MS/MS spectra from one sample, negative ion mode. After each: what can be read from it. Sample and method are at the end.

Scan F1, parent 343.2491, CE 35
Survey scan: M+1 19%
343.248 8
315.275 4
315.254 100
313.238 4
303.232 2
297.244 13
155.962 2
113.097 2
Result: Ion formula C19H35O5-; adduct and structure open. Confidence 1.00. It comes off at 10.2 min.
Peak assignments: 297.244: C18H33O3- (loss of CH2O2) | 315.254: C18H35O4- (loss of CO) | 343.248: C19H35O5- (precursor)

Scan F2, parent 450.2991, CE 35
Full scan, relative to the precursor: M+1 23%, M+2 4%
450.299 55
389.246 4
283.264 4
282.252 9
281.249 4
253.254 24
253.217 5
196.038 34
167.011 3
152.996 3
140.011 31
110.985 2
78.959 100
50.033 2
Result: Ion formula C22H45NO6P-; adduct and structure open. Class: Glycerophospholipids. Confidence 1.00. It comes off at 9.7 min.
Peak assignments: 78.959: O3P- | 140.011: C2H7NO4P- | 196.038: C5H11NO5P- | 253.217: C16H29O2- | 253.254: C17H33O- | 281.249: C18H33O2- | 283.264: C18H35O2- | 450.299: C22H45NO6P- (precursor)

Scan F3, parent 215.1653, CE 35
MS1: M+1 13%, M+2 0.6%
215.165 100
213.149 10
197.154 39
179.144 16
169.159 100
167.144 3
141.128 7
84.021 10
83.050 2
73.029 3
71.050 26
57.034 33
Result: Ion formula C12H23O3-; adduct and structure open. Confidence 1.00. It comes off at 9.8 min.
Peak assignments: 57.034: C3H5O- | 71.050: C4H7O- | 141.128: C9H17O- (loss of C3H6O2) | 169.159: C11H21O- (loss of CH2O2) | 179.144: C12H19O- (loss of 2 H2O) | 197.154: C12H21O2- (loss of H2O) | 215.165: C12H23O3- (precursor)

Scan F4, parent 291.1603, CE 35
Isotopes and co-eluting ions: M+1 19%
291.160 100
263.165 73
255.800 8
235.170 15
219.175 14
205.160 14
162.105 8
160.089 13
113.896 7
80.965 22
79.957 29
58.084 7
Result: Ion C17H23O4-, likely [M-H]- of C17H24O4; structure open. Confidence 0.95. It comes off at 9.8 min.
Peak assignments: 160.089: C11H12O-• | 162.105: C11H14O-• | 205.160: C14H21O- (loss of C3H2O3) | 219.175: C15H23O- (loss of C2O3) | 235.170: C15H23O2- (loss of C2O2) | 263.165: C16H23O3- (loss of CO) | 291.160: C17H23O4- (precursor)
Chance of each structure for C17H24O4 [M-H]-: 3-(3,5-ditert-butyl-4-hydroxyphenyl)-2-oxopropanoic acid, CC(C)(C)c1cc(CC(=O)C(=O)O)cc(C(C)(C)C)c1O: 0.28 | something else: 0.72

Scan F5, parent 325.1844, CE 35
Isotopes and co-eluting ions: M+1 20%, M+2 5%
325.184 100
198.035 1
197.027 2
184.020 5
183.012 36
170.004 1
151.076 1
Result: Ion formula C18H29O3S-; adduct and structure open. Confidence 1.00. It comes off at 9.7 min.
Peak assignments: 183.012: C8H7O3S- | 184.020: C8H8O3S-• | 197.027: C9H9O3S- | 325.184: C18H29O3S- (precursor)

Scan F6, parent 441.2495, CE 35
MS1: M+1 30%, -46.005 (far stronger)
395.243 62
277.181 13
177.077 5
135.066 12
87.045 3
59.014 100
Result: Ion formula C23H37O8-; adduct and structure open. Confidence 1.00. It comes off at 9.7 min.
Peak assignments: 59.014: C2H3O2- | 135.066: C5H11O4- | 177.077: C7H13O5- | 277.181: C17H25O3- | 395.243: C22H35O6- (loss of CH2O2)

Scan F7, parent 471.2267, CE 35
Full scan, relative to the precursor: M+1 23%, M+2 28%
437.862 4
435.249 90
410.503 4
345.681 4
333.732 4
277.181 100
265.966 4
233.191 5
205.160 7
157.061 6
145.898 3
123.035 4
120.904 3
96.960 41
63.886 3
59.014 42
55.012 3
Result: Ion C23H36ClN2O6-, likely [M+Cl]- of C23H36N2O6; structure open. Confidence 0.94. It comes off at 9.8 min.
Peak assignments: 59.014: C2H3O2- | 157.061: C6H9N2O3- | 205.160: C14H21O- | 233.191: C16H25O- | 277.181: C17H25O3- | 435.249: C23H35N2O6- (loss of HCl)
Chance of each structure for C23H36N2O6 [M+Cl]-: CC(C)(C)c1cc(CCC(=O)OCCNC(=O)C(=O)NCCO)cc(C(C)(C)C)c1O (in silico): 0.21 | something else: 0.79

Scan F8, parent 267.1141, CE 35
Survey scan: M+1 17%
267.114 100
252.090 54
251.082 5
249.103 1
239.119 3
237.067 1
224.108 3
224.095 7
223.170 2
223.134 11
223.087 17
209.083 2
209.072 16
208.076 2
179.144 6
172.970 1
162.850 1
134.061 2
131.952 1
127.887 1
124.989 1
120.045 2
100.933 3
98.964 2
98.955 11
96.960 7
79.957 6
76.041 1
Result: Ion C16H15N2O2-, likely [M-H]- of C16H16N2O2; structure open. Confidence 0.98. It comes off at 9.9 min.
Peak assignments: 209.072: C13H9N2O- (loss of C3H6O) | 223.087: C14H11N2O- (loss of C2H4O) | 224.095: C14H12N2O-• | 224.108: C15H14NO- (loss of HNCO) | 239.119: C15H15N2O- (loss of CO) | 251.082: C15H11N2O2- (loss of CH4) | 252.090: C15H12N2O2-• | 267.114: C16H15N2O2- (precursor)
Chance of each structure for C16H16N2O2 [M-H]-: CC1=CC(C)=NC1=C1C(=O)C(c2[nH]c(C)cc2C)C1=O: 0.24 | CC1=CC(C)N2C(=O)C3=C4C(C)=CC(C)N4C(=O)C3=C12: 0.14 | C=C1C=C(C)c2cc3c(C)cc(O)nc3c(O)c2N1C: 0.04 | something else: 0.58

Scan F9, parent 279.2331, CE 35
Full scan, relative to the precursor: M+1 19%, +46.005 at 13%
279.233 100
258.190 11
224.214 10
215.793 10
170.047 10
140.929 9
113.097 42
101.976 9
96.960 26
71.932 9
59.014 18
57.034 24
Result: Ion formula C18H31O2-; adduct and structure open. May be an in-source fragment. Confidence 0.93. It comes off at 10.2 min.
Peak assignments: 57.034: C3H5O- | 59.014: C2H3O2- | 113.097: C7H13O- | 279.233: C18H31O2- (precursor)

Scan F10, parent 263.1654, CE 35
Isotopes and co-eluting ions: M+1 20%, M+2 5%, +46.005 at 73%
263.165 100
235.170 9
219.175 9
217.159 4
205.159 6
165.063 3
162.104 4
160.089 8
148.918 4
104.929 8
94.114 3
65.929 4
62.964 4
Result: Ion formula C16H23O3-; adduct and structure open. Confidence 0.99. It comes off at 9.7 min.
Peak assignments: 160.089: C11H12O-• | 162.104: C11H14O-• | 205.159: C14H21O- (loss of C2H2O2) | 217.159: C15H21O- (loss of CH2O2) | 219.175: C15H23O- (loss of CO2) | 235.170: C15H23O2- (loss of CO) | 263.165: C16H23O3- (precursor)

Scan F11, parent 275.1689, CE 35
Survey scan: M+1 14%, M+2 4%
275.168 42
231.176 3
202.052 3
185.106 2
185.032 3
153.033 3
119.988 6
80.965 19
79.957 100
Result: Ion C14H27O3S-, likely [M-H]- of C14H28O3S; structure open. Confidence 0.99. It comes off at 10.3 min.
Peak assignments: 80.965: HO3S- | 275.168: C14H27O3S- (precursor)
Chance of each structure for C14H28O3S [M-H]-: tetradec-1-ene-1-sulfonic acid, CCCCCCCCCCCCC=CS(=O)(=O)O: 0.44 | something else: 0.56

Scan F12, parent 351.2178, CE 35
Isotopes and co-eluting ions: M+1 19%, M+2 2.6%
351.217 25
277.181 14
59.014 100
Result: Ion formula C20H31O5-; adduct and structure open. Confidence 1.00. It comes off at 9.8 min.
Peak assignments: 59.014: C2H3O2- | 277.181: C17H25O3- (loss of C3H6O2) | 351.217: C20H31O5- (precursor)

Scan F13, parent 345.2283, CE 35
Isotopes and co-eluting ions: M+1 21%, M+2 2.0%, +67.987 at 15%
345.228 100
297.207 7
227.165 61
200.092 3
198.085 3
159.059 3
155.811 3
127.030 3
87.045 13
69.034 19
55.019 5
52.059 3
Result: Ion C18H33O6-, likely [M-H]- of C18H34O6; structure open. Confidence 0.98. It comes off at 9.7 min.
Peak assignments: 55.019: C3H3O- | 69.034: C4H5O- | 87.045: C4H7O2- | 227.165: C13H23O3- | 297.207: C17H29O4- (loss of CH4O2) | 345.228: C18H33O6- (precursor)
Chance of each structure for C18H34O6 [M-H]-: OCC1COC(CCCCCCCCC2OCC(CO)CO2)OC1: 0.15 | something else: 0.85

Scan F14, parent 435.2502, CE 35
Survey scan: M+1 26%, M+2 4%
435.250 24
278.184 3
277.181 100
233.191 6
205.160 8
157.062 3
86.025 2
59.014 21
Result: Ion C23H35N2O6-, likely [M-H]- of C23H36N2O6; structure open. Confidence 0.97. It comes off at 9.8 min.
Peak assignments: 59.014: C2H3O2- | 205.160: C14H21O- | 233.191: C16H25O- | 277.181: C17H25O3- | 435.250: C23H35N2O6- (precursor)
Chance of each structure for C23H36N2O6 [M-H]-: CC(C)(C)c1cc(CCC(=O)OCCNC(=O)C(=O)NCCO)cc(C(C)(C)C)c1O (in silico): 0.22 | something else: 0.78

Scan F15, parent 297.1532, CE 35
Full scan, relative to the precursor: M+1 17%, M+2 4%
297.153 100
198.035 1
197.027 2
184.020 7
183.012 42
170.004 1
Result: Ion C16H25O3S-, likely [M-H]- of C16H26O3S; structure open. Class: Benzene and substituted derivatives. Confidence 1.00. It comes off at 10.2 min.
Peak assignments: 183.012: C8H7O3S- | 184.020: C8H8O3S-• | 297.153: C16H25O3S- (precursor)
Chance of each structure for C16H26O3S [M-H]-: 4-decan-3-ylbenzenesulfonic acid, CCCCCCCC(CC)c1ccc(S(=O)(=O)O)cc1: 0.19 | 4-decan-2-ylbenzenesulfonic acid, CCCCCCCCC(C)c1ccc(S(=O)(=O)O)cc1: 0.07 | 4-decylbenzenesulfonic acid, CCCCCCCCCCc1ccc(S(=O)(=O)O)cc1: 0.05 | 4-decan-5-ylbenzenesulfonic acid, CCCCCC(CCCC)c1ccc(S(=O)(=O)O)cc1: 0.04 | C10-LAS, CCCCCCC(CCC)c1ccc(S(=O)(=O)O)cc1: 0.04 | something else: 0.61

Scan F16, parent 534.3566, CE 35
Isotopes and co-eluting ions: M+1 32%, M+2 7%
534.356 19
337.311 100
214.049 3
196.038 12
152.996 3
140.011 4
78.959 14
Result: Level 3: LPE 22:1 | C27H54NO7P | [M-H]-. It comes off at 10.2 min.
Peak assignments: 78.959: O3P- | 196.038: C5H11NO5P- | 337.311: C22H41O2- | 534.356: C27H53NO7P- (precursor)

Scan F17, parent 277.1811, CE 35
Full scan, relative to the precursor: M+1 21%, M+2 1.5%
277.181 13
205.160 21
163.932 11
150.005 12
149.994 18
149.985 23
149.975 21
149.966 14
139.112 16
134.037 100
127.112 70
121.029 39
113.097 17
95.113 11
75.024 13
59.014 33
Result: Ion C17H25O3-, likely [M-H]- of C17H26O3; structure open. Confidence 0.93. It comes off at 10.1 min.
Peak assignments: 59.014: C2H3O2- | 113.097: C7H13O- | 121.029: C7H5O2- | 127.112: C8H15O- | 134.037: C8H6O2-• | 139.112: C9H15O- | 205.160: C14H21O- (loss of C3H4O2) | 277.181: C17H25O3- (precursor)

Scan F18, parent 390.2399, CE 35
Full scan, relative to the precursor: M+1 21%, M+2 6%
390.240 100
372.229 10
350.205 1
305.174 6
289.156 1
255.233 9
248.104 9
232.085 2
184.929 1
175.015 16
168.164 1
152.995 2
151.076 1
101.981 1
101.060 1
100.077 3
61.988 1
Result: Ion C21H32N3O4-, likely [M-H]- of C21H33N3O4; structure open. Confidence 0.88. It comes off at 9.9 min.
Peak assignments: 100.077: C5H10NO- | 101.060: C5H9O2- | 232.085: C12H12N2O3-• | 248.104: C12H14N3O3- | 289.156: C16H21N2O3- | 305.174: C18H25O4- (loss of C3H7N3) | 372.229: C21H30N3O3- (loss of H2O) | 390.240: C21H32N3O4- (precursor)
Chance of each structure for C21H33N3O4 [M-H]-: CC(C)(C)C(=O)Nc1cc(NC(=O)C(C)(C)C)c(O)c(NC(=O)C(C)(C)C)c1 (in silico): 0.14 | CC(C)(C)NC(=O)c1cc(NC(=O)C(C)(C)C)c(O)c(NC(=O)C(C)(C)C)c1: 0.06 | CC(C)(C)NC(=O)c1cc(NC(=O)C(C)(C)C)cc(NC(=O)C(C)(C)C)c1O: 0.03 | something else: 0.77

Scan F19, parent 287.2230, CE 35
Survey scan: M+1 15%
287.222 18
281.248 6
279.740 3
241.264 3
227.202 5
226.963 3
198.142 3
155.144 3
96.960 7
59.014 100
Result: Ion C16H31O4-, likely [M-H]- of C16H32O4; structure open. Class: Fatty Acyls. Confidence 0.97. It comes off at 10.0 min.
Peak assignments: 59.014: C2H3O2- | 227.202: C14H27O2- (loss of C2H4O2) | 287.222: C16H31O4- (precursor)
Chance of each structure for C16H32O4 [M-H]-: CCCCCCCCCC(O)CCCC(O)CC(=O)O (in silico): 0.09 | CCCCCCCCC(O)CCCCC(O)CC(=O)O (in silico): 0.06 | 3,15-dihydroxyhexadecanoic acid, CC(O)CCCCCCCCCCCC(O)CC(=O)O: 0.04 | something else: 0.81

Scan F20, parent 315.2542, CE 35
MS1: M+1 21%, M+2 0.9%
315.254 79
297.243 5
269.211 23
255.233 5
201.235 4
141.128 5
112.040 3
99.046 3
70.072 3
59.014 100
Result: Ion formula C18H35O4-; adduct and structure open. Class: Fatty Acyls. May be an in-source fragment. Confidence 1.00. It comes off at 10.3 min.
Peak assignments: 59.014: C2H3O2- | 141.128: C9H17O- | 255.233: C16H31O2- (loss of C2H4O2) | 269.211: C16H29O3- (loss of C2H6O) | 297.243: C18H33O3- (loss of H2O) | 315.254: C18H35O4- (precursor)

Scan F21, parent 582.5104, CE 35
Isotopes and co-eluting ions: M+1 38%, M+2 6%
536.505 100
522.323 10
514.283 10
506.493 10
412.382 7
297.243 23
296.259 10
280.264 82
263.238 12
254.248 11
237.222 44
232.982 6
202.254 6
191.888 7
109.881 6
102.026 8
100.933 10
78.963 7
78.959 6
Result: Ion formula C35H68NO5-; adduct and structure open. Confidence 1.00. It comes off at 10.2 min.
Peak assignments: 237.222: C16H29O- | 254.248: C16H32NO- | 263.238: C18H31O- | 280.264: C18H34NO- | 296.259: C18H34NO2- | 297.243: C18H33O3- | 506.493: C33H64NO2- (loss of C2H4O3) | 536.505: C34H66NO3- (loss of CH2O2)

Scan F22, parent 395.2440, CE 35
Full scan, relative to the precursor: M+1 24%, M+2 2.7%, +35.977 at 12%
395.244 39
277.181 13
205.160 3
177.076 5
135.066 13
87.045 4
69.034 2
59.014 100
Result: Ion formula C22H35O6-; adduct and structure open. Confidence 1.00. It comes off at 9.7 min.
Peak assignments: 59.014: C2H3O2- | 135.066: C5H11O4- | 177.076: C7H13O5- | 277.181: C17H25O3- | 395.244: C22H35O6- (precursor)

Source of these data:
Organism or sample type: Homo sapiens
Acquired on: Thermo Fusion Tribrid Orbitrap
Preparation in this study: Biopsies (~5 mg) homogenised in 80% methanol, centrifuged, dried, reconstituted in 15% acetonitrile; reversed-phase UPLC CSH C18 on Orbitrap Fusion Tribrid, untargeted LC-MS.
Sample: treatment: none (non-IBD control); clinical group: non-IBD control; material: colon biopsy; chromatography: Reversed phase; ACQUITY UPLC CSH C18 (100 x 1 mm, 1.7 um); sample source: Biopsy
Data set: Assessment of the effects of Faecal microbiota transplantation with anti-inflammatory diet (FMT-AID) on mucosal metabolome in patients with ulcerative colitis.
